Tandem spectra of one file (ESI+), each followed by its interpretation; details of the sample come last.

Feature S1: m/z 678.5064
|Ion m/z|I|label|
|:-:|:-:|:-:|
|538.492|34||
|537.488|100||
|109.102|48|C8H13+|
|97.102|41|C7H13+|
|95.086|70|C7H11+|
|83.086|49|C6H11+|
|81.071|53|C6H9+|
|71.086|39|C5H11+|
|69.071|35|C5H9+|
|57.071|41|C4H9+|
What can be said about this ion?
Fragments are those of a phosphatidylethanolamine. Mass fits PE 31:0, C36H72NO8P, as [M+H]+. Eluted at 4.5 min.

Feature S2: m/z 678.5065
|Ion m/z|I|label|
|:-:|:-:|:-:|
|538.492|34||
|537.488|100|C34H65O4+|
|109.102|50|C8H13+|
|97.102|38|C7H13+|
|95.086|71|C7H11+|
|83.086|48|C6H11+|
|81.071|52|C6H9+|
|71.086|35|C5H11+|
|69.071|35|C5H9+|
|57.071|44|C4H9+|
Which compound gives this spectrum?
Lipid: PE 31:0 (C36H72NO8P, [M+H]+). Eluted at 4.2 min.

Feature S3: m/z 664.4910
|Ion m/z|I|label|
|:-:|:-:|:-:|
|524.476|35||
|523.473|100|C33H63O4+|
|136.062|37||
|109.102|36|C8H13+|
|97.102|40|C7H13+|
|95.086|53|C7H11+|
|83.086|36|C6H11+|
|81.071|48|C6H9+|
|71.086|36|C5H11+|
|57.071|36|C4H9+|
Identity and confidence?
Lipid: PE 30:0 (C35H70NO8P, [M+H]+). Eluted at 4.4 min.

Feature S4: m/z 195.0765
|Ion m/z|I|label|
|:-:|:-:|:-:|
|195.076|100|C9H11N2O3+ (precursor)|
|177.066|4|C9H9N2O2+ (H2O lost)|
|154.050|3|C7H8NO3+ (C2H3N lost)|
|153.127|5||
|136.039|48|C7H6NO2+ (C2H5NO lost)|
|135.055|5|C7H7N2O+ (C2H4O2 lost)|
|133.086|4||
|113.964|5||
|113.024|4|C5H5O3+ (C4H6N2 lost)|
|89.060|13||
Identity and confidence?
Ion formula C9H11N2O3+; adduct and structure open. Estimated probability 0.99. Eluted at 4.2 min.

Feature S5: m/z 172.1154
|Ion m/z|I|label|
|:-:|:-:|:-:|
|172.115|5|C9H18NS+ (precursor)|
|170.097|7||
|124.051|4||
|116.053|37|C5H10NS+ (C4H8 lost)|
|114.055|4||
|89.072|13||
|72.045|6||
|59.991|31|CH2NS+|
|58.074|4||
|57.071|100|C4H9+|
What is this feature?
Ion C9H18NS+, likely [M+H]+ of C9H17NS; structure open. Estimated probability 0.99. Eluted at 4.5 min.
Ranked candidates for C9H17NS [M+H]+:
- CC(C)CCCCCN=C=S (in silico), p=0.15
- 1-isothiocyanato-2,4,4-trimethylpentane, CC(CN=C=S)CC(C)(C)C, p=0.09
- 2-isothiocyanato-2,4,4-trimethylpentane, CC(C)(C)CC(C)(C)N=C=S, p=0.07
- none of these, p=0.69

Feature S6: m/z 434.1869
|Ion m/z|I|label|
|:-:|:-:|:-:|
|185.081|41|C9H13O4+|
|163.060|84|C6H11O5+|
|149.023|40|C8H5O3+|
|145.050|77|C6H9O4+|
|129.018|35|C5H5O4+|
|127.039|37|C6H7O3+|
|97.029|36|C5H5O2+|
|93.055|100|C3H9O3+|
|91.039|62|C3H7O3+|
|85.029|54|C4H5O2+|
Best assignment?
Ion C15H32NO13+, likely [M+NH4]+ of C15H28O13; structure open. Likely class: Glycerolipids. Estimated probability 0.93. Eluted at 4.3 min.
Ranked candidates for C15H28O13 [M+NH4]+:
- OCC(O)COC1OC(COC2OC(CO)C(O)C(O)C2O)C(O)C(O)C1O, p=0.09
- OCC1OC(OCC(O)COC2OC(CO)C(O)C(O)C2O)C(O)C(O)C1O, p=0.05
- 2-(D-glucopyranosyloxy)-3-hydroxypropyl D-galactopyranoside, OCC(COC1OC(CO)C(O)C(O)C1O)OC1OC(CO)C(O)C(O)C1O, p=0.04
- none of these, p=0.82

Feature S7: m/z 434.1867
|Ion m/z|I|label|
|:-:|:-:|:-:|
|185.081|31|C9H13O4+|
|163.060|100|C6H11O5+|
|149.024|27|C8H5O3+|
|145.050|79|C6H9O4+|
|129.018|33|C5H5O4+|
|127.039|49|C6H7O3+|
|97.029|35|C5H5O2+|
|93.055|100|C3H9O3+|
|91.040|87|C3H7O3+|
|85.029|71|C4H5O2+|
Identity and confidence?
Ion C15H32NO13+, likely [M+NH4]+ of C15H28O13; structure open. Likely class: Glycerolipids. Estimated probability 0.95. Eluted at 4.5 min.
Ranked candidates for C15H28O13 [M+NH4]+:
- OCC(O)COC1OC(COC2OC(CO)C(O)C(O)C2O)C(O)C(O)C1O, p=0.09
- OCC1OC(OCC(O)COC2OC(CO)C(O)C(O)C2O)C(O)C(O)C1O, p=0.05
- 2-(D-glucopyranosyloxy)-3-hydroxypropyl D-galactopyranoside, OCC(COC1OC(CO)C(O)C(O)C1O)OC1OC(CO)C(O)C(O)C1O, p=0.04
- none of these, p=0.82

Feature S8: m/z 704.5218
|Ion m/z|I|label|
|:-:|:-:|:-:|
|564.507|36||
|563.504|100||
|123.117|25|C9H15+|
|109.102|49|C8H13+|
|97.102|38|C7H13+|
|95.086|82|C7H11+|
|83.086|56|C6H11+|
|81.071|56|C6H9+|
|69.071|44|C5H9+|
|57.071|34|C4H9+|
What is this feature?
[M+H]+ of PE 33:1, C38H74NO8P (rule-based lipid annotation). Eluted at 3.9 min.

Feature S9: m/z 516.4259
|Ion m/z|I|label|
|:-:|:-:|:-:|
|356.288|18||
|355.284|72||
|327.253|48||
|159.065|20|C7H11O4+|
|155.143|30|C10H19O+|
|127.112|100|C8H15O+|
|109.102|28|C8H13+|
|95.086|22|C7H11+|
|81.070|20|C6H9+|
|57.071|80|C4H9+|
Identity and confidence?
Ion C29H58NO6+, likely [M+NH4]+ of C29H54O6; structure open. Likely class: Glycerolipids. Estimated probability 0.95. Eluted at 4.6 min.

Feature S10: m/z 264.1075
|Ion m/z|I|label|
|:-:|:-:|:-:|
|264.108|100|C10H18NO7+ (precursor)|
|246.097|37|C10H16NO6+ (H2O lost)|
|181.061|32||
|144.066|13|C6H10NO3+|
|120.065|14|C4H10NO3+|
|116.071|30|C5H10NO2+|
|102.056|14|C4H8NO2+|
|100.076|44|C5H10NO+|
|98.061|12|C5H8NO+|
|72.045|12|C3H6NO+|
Identity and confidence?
Ion formula C10H18NO7+; adduct and structure open. Estimated probability 1.00. Eluted at 4.1 min.

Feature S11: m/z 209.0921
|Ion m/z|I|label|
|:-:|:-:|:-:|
|209.092|100|C10H13N2O3+ (precursor)|
|197.055|1||
|191.082|4|C10H11N2O2+ (H2O lost)|
|164.057|2||
|151.059|3||
|150.055|42|C8H8NO2+ (C2H5NO lost)|
|149.107|1||
|124.040|3|C6H6NO2+ (C4H7NO lost)|
|89.060|1||
|87.045|2|C4H7O2+|
Best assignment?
Ion C10H13N2O3+, likely [M+H]+ of C10H12N2O3; structure open. Estimated probability 0.72. Eluted at 4.2 min.

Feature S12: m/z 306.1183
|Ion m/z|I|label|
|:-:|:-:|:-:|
|306.118|100|C12H20NO8+ (precursor)|
|288.108|33|C12H18NO7+ (H2O lost)|
|287.069|16||
|263.070|21||
|260.113|14||
|218.103|28|C9H16NO5+ (C3H4O3 lost)|
|214.108|14|C10H16NO4+ (C2H4O4 lost)|
|202.071|58|C8H12NO5+|
|132.066|23|C5H10NO3+|
|129.055|23|C6H9O3+|
Identity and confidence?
Ion formula C12H20NO8+; adduct and structure open. Estimated probability 0.99. Eluted at 4.4 min.

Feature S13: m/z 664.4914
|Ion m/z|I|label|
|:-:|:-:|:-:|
|524.476|33||
|523.473|100|C33H63O4+|
|123.117|33|C9H15+|
|109.102|44|C8H13+|
|97.102|41|C7H13+|
|95.086|61|C7H11+|
|83.086|40|C6H11+|
|81.071|50|C6H9+|
|71.086|32|C5H11+|
|57.071|38|C4H9+|
Best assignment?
Fragments are those of a phosphatidylethanolamine. Mass fits PE 30:0, C35H70NO8P, as [M+H]+. Only the total of carbons and double bonds is known. Eluted at 4.0 min.

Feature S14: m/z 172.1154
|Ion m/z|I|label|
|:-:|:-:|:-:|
|172.115|4|C9H18NS+ (precursor)|
|170.096|5||
|141.041|7||
|116.053|39|C5H10NS+ (C4H8 lost)|
|114.055|5||
|89.072|11||
|72.045|4||
|59.991|32|CH2NS+|
|58.074|5||
|57.071|100|C4H9+|
Annotation?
Ion C9H18NS+, likely [M+H]+ of C9H17NS; structure open. Estimated probability 0.99. Eluted at 4.2 min.
Ranked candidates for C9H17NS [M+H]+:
- CC(C)CCCCCN=C=S (in silico), p=0.15
- 1-isothiocyanato-2,4,4-trimethylpentane, CC(CN=C=S)CC(C)(C)C, p=0.09
- 2-isothiocyanato-2,4,4-trimethylpentane, CC(C)(C)CC(C)(C)N=C=S, p=0.07
- none of these, p=0.69

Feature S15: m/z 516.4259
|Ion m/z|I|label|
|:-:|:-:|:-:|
|355.285|90|C21H39O4+|
|327.253|56|C19H35O4+|
|159.065|27|C7H11O4+|
|155.143|39|C10H19O+|
|127.112|100|C8H15O+|
|109.102|22|C8H13+|
|95.086|21|C7H11+|
|81.071|21|C6H9+|
|71.086|24|C5H11+|
|57.071|95|C4H9+|
Best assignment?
Ion C29H58NO6+, likely [M+NH4]+ of C29H54O6; structure open. Likely class: Glycerolipids. Estimated probability 0.96. Eluted at 4.0 min.

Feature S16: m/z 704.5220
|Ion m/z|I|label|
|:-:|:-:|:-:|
|564.508|39||
|563.505|100|C36H67O4+|
|109.102|54|C8H13+|
|97.102|44|C7H13+|
|95.086|93|C7H11+|
|83.086|56|C6H11+|
|81.071|64|C6H9+|
|71.086|35|C5H11+|
|69.071|53|C5H9+|
|57.071|38|C4H9+|
Best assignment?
Lipid: PE 33:1 (C38H74NO8P, [M+H]+). Eluted at 4.5 min.

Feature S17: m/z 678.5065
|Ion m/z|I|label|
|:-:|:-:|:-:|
|538.491|36||
|537.488|100||
|109.102|48|C8H13+|
|97.102|38|C7H13+|
|95.086|74|C7H11+|
|83.086|49|C6H11+|
|81.071|54|C6H9+|
|71.086|36|C5H11+|
|69.071|34|C5H9+|
|57.071|42|C4H9+|
What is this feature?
Lipid: PE 31:0 (C36H72NO8P, [M+H]+). Eluted at 4.0 min.

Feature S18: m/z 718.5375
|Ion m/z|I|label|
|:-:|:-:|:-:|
|578.522|36||
|577.519|93|C37H69O4+|
|109.102|65|C8H13+|
|97.102|54|C7H13+|
|95.086|100|C7H11+|
|83.086|65|C6H11+|
|81.071|64|C6H9+|
|69.071|58|C5H9+|
|67.055|33|C5H7+|
|57.071|35|C4H9+|
Identity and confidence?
Fragments are those of a phosphatidylethanolamine. Mass fits PE 34:1, C39H76NO8P, as [M+H]+. Eluted at 4.0 min.

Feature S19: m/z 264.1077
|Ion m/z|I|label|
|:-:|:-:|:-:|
|264.108|100|C10H18NO7+ (precursor)|
|246.097|33|C10H16NO6+ (H2O lost)|
|225.043|9||
|181.061|15||
|144.066|9|C6H10NO3+|
|120.066|8|C4H10NO3+|
|116.071|16|C5H10NO2+|
|102.056|11|C4H8NO2+|
|100.076|34|C5H10NO+|
|100.040|11|C4H6NO2+|
What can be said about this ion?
Ion formula C10H18NO7+; adduct and structure open. Estimated probability 1.00. Eluted at 4.5 min.

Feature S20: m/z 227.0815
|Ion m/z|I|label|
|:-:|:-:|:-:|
|227.082|100|C13H11N2O2+ (precursor)|
|214.069|9||
|213.066|68|C12H9N2O2+ (CH2 lost)|
|209.128|2||
|195.056|10|C12H7N2O+ (CH4O lost)|
|186.075|6||
|185.071|60|C11H9N2O+ (C2H2O lost)|
|167.060|10|C11H7N2+ (C2H4O2 lost)|
|141.065|2||
|95.086|3||
What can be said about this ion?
Ion C13H11N2O2+, likely [M+H]+ of C13H10N2O2; structure open. Estimated probability 0.99. Eluted at 4.4 min.
Ranked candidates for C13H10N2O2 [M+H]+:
- COC(=O)c1nccc2c1[nH]c1ccccc12, p=0.16
- COC(=O)c1cc2c3ccccc3nc-2c[nH]1 (in silico), p=0.09
- none of these, p=0.75

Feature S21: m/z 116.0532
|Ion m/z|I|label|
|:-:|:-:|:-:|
|116.053|9|C5H10NS+ (precursor)|
|114.092|12||
|91.058|4||
|88.022|100|C3H6NS+ (C2H4 lost)|
|74.097|5||
|73.048|9||
|72.045|8||
|71.030|14||
|62.025|6||
|59.991|76|CH2NS+ (C4H8 lost)|
Annotation?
Ion C5H10NS+, likely [M+H]+ of C5H9NS; structure open. Estimated probability 0.91. Eluted at 4.4 min.
Ranked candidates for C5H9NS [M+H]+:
- Butyl isothiocyanate, CCCCN=C=S, p=0.29
- butyl thiocyanate, CCCCSC#N, p=0.07
- 2-isothiocyanatobutane, CCC(C)N=C=S, p=0.05
- none of these, p=0.59

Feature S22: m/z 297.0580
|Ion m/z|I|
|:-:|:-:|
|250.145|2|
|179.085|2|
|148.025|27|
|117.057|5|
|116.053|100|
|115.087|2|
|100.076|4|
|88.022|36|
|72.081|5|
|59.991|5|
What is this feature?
Disulfiram, C10H20N2S4, [M+H]+, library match (level 2). SMILES CCN(CC)C(=S)SSC(=S)N(CC)CC. Compound class: Organic nitrogen compounds / Organonitrogen compounds. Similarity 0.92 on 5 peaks. Eluted at 4.2 min.

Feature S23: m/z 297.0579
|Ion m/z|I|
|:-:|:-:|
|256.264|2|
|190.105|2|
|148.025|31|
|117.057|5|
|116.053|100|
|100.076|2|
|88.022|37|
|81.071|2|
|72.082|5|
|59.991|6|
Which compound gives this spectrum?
Disulfiram, C10H20N2S4, [M+H]+, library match (level 2). SMILES S(SC(=S)N(CC)CC)C(=S)N(CC)CC. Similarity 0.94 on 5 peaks. Eluted at 4.0 min.

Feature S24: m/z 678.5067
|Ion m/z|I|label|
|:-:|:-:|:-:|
|537.488|100||
|123.117|31|C9H15+|
|109.102|48|C8H13+|
|97.102|36|C7H13+|
|95.086|71|C7H11+|
|83.086|43|C6H11+|
|81.071|50|C6H9+|
|71.086|36|C5H11+|
|69.071|32|C5H9+|
|57.071|44|C4H9+|
What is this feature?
PE 31:0, C36H72NO8P, [M+H]+; phosphatidylethanolamine by its class-specific fragments. Eluted at 4.3 min.

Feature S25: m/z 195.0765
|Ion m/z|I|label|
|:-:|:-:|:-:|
|195.076|100|C9H11N2O3+ (precursor)|
|177.114|4||
|177.066|6|C9H9N2O2+ (H2O lost)|
|154.050|4|C7H8NO3+ (C2H3N lost)|
|153.128|5||
|136.039|49|C7H6NO2+ (C2H5NO lost)|
|135.055|6|C7H7N2O+ (C2H4O2 lost)|
|133.086|6||
|113.964|10||
|89.060|23||
Which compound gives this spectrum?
Ion formula C9H11N2O3+; adduct and structure open. Estimated probability 0.99. Eluted at 4.4 min.

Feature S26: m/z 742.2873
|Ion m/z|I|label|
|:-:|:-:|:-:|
|318.118|13||
|210.076|42|C10H12NO4+|
|204.087|41|C8H14NO5+|
|186.076|28|C8H12NO4+|
|168.066|85|C8H10NO3+|
|150.055|33|C8H8NO2+|
|138.055|52|C7H8NO2+|
|126.055|100|C6H8NO2+|
|109.029|17|C6H5O2+|
|108.045|13|C6H6NO+|
Annotation?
Ion formula C29H48N3O19+; adduct and structure open. Likely class: Organooxygen compounds. Estimated probability 0.97. Eluted at 4.2 min.

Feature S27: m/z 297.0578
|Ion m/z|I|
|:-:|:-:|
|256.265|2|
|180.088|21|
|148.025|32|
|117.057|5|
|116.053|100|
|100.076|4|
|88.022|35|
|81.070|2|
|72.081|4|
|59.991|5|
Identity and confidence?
Level 2: Disulfiram | C10H20N2S4 | [M+H]+ | CCN(CC)C(=S)SSC(=S)N(CC)CC. Class: Organic nitrogen compounds > Organonitrogen compounds. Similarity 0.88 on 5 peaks. Eluted at 4.6 min.

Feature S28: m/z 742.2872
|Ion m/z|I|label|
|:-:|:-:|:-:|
|318.119|11|C13H20NO8+|
|228.087|13|C10H14NO5+|
|210.076|40|C10H12NO4+|
|204.087|40|C8H14NO5+|
|186.076|30|C8H12NO4+|
|168.066|93|C8H10NO3+|
|150.055|36|C8H8NO2+|
|138.055|59|C7H8NO2+|
|126.055|100|C6H8NO2+|
|109.029|18|C6H5O2+|
Best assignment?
Ion formula C29H48N3O19+; adduct and structure open. Likely class: Organooxygen compounds. Estimated probability 0.97. Eluted at 4.4 min.

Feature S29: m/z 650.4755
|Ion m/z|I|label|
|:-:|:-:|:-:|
|510.460|33||
|509.457|100|C32H61O4+|
|145.050|37|C6H9O4+|
|109.102|38|C8H13+|
|97.102|34|C7H13+|
|95.086|52|C7H11+|
|85.029|46|C4H5O2+|
|83.086|37|C6H11+|
|81.071|47|C6H9+|
|57.071|35|C4H9+|
Best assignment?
phosphatidylethanolamine; PE 29:0; C34H68NO8P; [M+H]+. Only the total of carbons and double bonds is known. Eluted at 4.3 min.

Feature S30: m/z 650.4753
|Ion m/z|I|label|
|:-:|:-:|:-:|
|509.457|100|C32H61O4+|
|145.050|57|C6H9O4+|
|127.039|42|C6H7O3+|
|109.102|42|C8H13+|
|97.102|41|C7H13+|
|95.086|57|C7H11+|
|85.029|74|C4H5O2+|
|83.086|35|C6H11+|
|81.071|47|C6H9+|
|71.086|38|C5H11+|
Annotation?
phosphatidylethanolamine; PE 29:0; C34H68NO8P; [M+H]+. Eluted at 3.9 min.

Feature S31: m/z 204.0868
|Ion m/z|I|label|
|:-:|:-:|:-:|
|204.087|100|C8H14NO5+ (precursor)|
|186.076|38|C8H12NO4+ (H2O lost)|
|158.081|53|C7H12NO3+ (CH2O2 lost)|
|156.066|20|C7H10NO3+ (CH4O2 lost)|
|149.023|38||
|140.071|19|C7H10NO2+ (CH2O2 + H2O lost)|
|126.055|21|C6H8NO2+ (C2H6O3 lost)|
|113.964|34||
|88.040|20|C3H6NO2+|
|85.029|30|C4H5O2+|
Identity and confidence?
Ion formula C8H14NO5+; adduct and structure open. Estimated probability 0.99. Eluted at 4.2 min.

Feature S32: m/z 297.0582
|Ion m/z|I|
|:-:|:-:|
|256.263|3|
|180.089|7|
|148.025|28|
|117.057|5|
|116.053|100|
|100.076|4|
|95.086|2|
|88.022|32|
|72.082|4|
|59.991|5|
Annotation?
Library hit: Disulfiram; C10H20N2S4; [M+H]+; CCN(CC)C(=S)SSC(=S)N(CC)CC. Class: Organic nitrogen compounds / Organonitrogen compounds. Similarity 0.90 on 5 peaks. Eluted at 4.4 min.

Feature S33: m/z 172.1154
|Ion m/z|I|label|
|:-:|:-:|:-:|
|170.097|6||
|141.041|6||
|130.050|4||
|116.053|40|C5H10NS+ (C4H8 lost)|
|114.055|5||
|89.072|10||
|72.045|6||
|59.991|30|CH2NS+|
|58.074|4||
|57.071|100|C4H9+|
Which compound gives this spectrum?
Ion C9H18NS+, likely [M+H]+ of C9H17NS; structure open. Estimated probability 0.99. Eluted at 4.0 min.
Ranked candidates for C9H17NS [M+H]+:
- CC(C)CCCCCN=C=S (in silico), p=0.15
- 1-isothiocyanato-2,4,4-trimethylpentane, CC(CN=C=S)CC(C)(C)C, p=0.09
- 2-isothiocyanato-2,4,4-trimethylpentane, CC(C)(C)CC(C)(C)N=C=S, p=0.07
- none of these, p=0.69

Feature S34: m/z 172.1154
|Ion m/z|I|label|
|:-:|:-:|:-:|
|172.116|5|C9H18NS+ (precursor)|
|170.097|7||
|141.041|4||
|116.053|38|C5H10NS+ (C4H8 lost)|
|114.055|5||
|89.072|11||
|72.045|5||
|59.991|32|CH2NS+|
|58.074|4||
|57.071|100|C4H9+|
Which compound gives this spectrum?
Ion C9H18NS+, likely [M+H]+ of C9H17NS; structure open. Estimated probability 0.99. Eluted at 4.3 min.
Ranked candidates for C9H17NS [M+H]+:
- CC(C)CCCCCN=C=S (in silico), p=0.15
- 1-isothiocyanato-2,4,4-trimethylpentane, CC(CN=C=S)CC(C)(C)C, p=0.09
- 2-isothiocyanato-2,4,4-trimethylpentane, CC(C)(C)CC(C)(C)N=C=S, p=0.07
- none of these, p=0.69

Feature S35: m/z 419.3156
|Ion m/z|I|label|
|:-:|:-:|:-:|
|172.116|27||
|171.138|12|C10H19O2+|
|149.024|100|C8H5O3+|
|129.018|22|C5H5O4+|
|118.049|13||
|117.057|12||
|116.053|57||
|85.102|43|C6H13+|
|71.086|82|C5H11+|
|57.071|55|C4H9+|
Which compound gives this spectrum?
Ion C26H43O4+, likely [M+H]+ of C26H42O4; structure open. Likely class: Benzene and substituted derivatives. Estimated probability 0.97. Eluted at 4.3 min.
Ranked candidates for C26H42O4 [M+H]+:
- Maxacalcitol, C=C1C(=CC=C2CCCC3(C)C2CCC3C(C)OCCC(C)(C)O)CC(O)CC1O, p=0.26
- Diisononyl phthalate, CC(C)CCCCCCOC(=O)c1ccccc1C(=O)OCCCCCCC(C)C, p=0.06
- Octyl decyl phthalate, CCCCCCCCCCOC(=O)c1ccccc1C(=O)OCCCCCCCC, p=0.05
- bis(4,6-dimethylheptyl) benzene-1,2-dicarboxylate, CC(C)CC(C)CCCOC(=O)c1ccccc1C(=O)OCCCC(C)CC(C)C, p=0.04
- bis(4,5,5-trimethylhexyl) benzene-1,2-dicarboxylate, CC(CCCOC(=O)c1ccccc1C(=O)OCCCC(C)C(C)(C)C)C(C)(C)C, p=0.04
- none of these, p=0.55

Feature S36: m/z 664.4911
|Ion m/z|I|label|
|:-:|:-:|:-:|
|524.476|34||
|523.473|100|C33H63O4+|
|123.117|31|C9H15+|
|109.102|42|C8H13+|
|97.102|43|C7H13+|
|95.086|58|C7H11+|
|83.086|36|C6H11+|
|81.071|44|C6H9+|
|71.086|36|C5H11+|
|57.071|38|C4H9+|
Annotation?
Lipid: PE 30:0 (C35H70NO8P, [M+H]+). Sum composition; the individual chains are not resolved. Eluted at 4.2 min.

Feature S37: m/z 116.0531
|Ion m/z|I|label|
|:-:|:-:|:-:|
|116.053|10|C5H10NS+ (precursor)|
|114.092|10||
|88.022|100|C3H6NS+ (C2H4 lost)|
|74.097|5||
|73.048|6||
|72.045|6||
|71.030|11||
|70.066|5|C4H8N+ (CH2S lost)|
|62.025|4||
|59.991|74|CH2NS+ (C4H8 lost)|
Best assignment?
Ion formula C5H10NS+; adduct and structure open. May be an in-source fragment. Estimated probability 0.98. Eluted at 4.1 min.

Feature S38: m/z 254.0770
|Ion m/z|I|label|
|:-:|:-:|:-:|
|254.077|10|C10H12N3O5+ (precursor)|
|208.072|3||
|206.081|2||
|198.059|9||
|197.056|100|C8H9N2O4+ (C2H3NO lost)|
|180.049|1||
|179.045|15|C8H7N2O3+ (C2H5NO2 lost)|
|97.029|1||
|91.039|2||
|85.029|2||
Best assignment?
Ion C10H12N3O5+, likely [M+H]+ of C10H11N3O5; structure open. Likely class: Carboxylic acids and derivatives. Estimated probability 0.88. Eluted at 4.5 min.
Ranked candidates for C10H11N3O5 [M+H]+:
- O=C(O)CNC(=O)c1c(O)nc2n(c1=O)CCC2 (in silico), p=0.15
- O=C(O)CNC(=O)c1c(O)c2c([nH]c1=O)CNC2, p=0.03
- none of these, p=0.82

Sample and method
Sample origin: Streptomyces nojiriensis
Mass spectrometer: Q Exactive HF
This injection: material: culture extract; genome: CP071139; strain: JCM 3382; genotype: wild type
Dataset: LC-MS/MS analaysis of Streptomyces nojiriensis JCM 3382 for secondary metabolite screening
Repository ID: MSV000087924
